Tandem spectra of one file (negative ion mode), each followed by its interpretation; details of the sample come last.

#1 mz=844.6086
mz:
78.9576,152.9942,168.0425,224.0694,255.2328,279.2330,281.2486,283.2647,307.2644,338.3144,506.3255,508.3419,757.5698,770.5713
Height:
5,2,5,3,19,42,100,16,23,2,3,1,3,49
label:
-,-,C4H11NO4P-,-,C16H31O2-,C18H31O2-,C18H33O2-,C18H35O2-,C20H35O2-,-,-,-,-,C43H81NO8P- (C3H6O2 lost)
Identity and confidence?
[M+CH3COO]- of PC 18:1_18:1, C44H84NO8P (rule-based lipid annotation). Retention time: 337 s. Collision energy 30.

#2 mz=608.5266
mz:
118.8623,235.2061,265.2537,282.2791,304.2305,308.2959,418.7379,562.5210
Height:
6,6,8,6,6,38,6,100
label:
-,C16H27O-,C18H33O-,-,-,C20H38NO-,-,C36H68NO3- (CH2O2 lost)
What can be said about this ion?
The ion is C37H70NO5-. Class: Fatty Acyls. Estimated probability 1.00. Retention time: 337 s. Collision energy 30.

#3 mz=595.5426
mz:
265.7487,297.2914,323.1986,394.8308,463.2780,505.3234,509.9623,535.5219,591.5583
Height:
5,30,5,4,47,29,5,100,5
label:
-,C18H37N2O-,-,-,-,-,-,C34H67N2O2- (C2H4O2 lost),-
What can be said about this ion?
The ion is C36H71N2O4-. Estimated probability 0.97. Retention time: 337 s. Collision energy 30.

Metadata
Organism or sample type: Homo sapiens
MS platform: Thermo Q Exactive HF hybrid Orbitrap
Sample metadata: treatment: fatty acid supplementation; genotype: HADHA mutant; method: reversed phase C18, negative mode; mass range: lowmz; material: iPSC-derived cardiomyocytes; time: 6 days
Dataset: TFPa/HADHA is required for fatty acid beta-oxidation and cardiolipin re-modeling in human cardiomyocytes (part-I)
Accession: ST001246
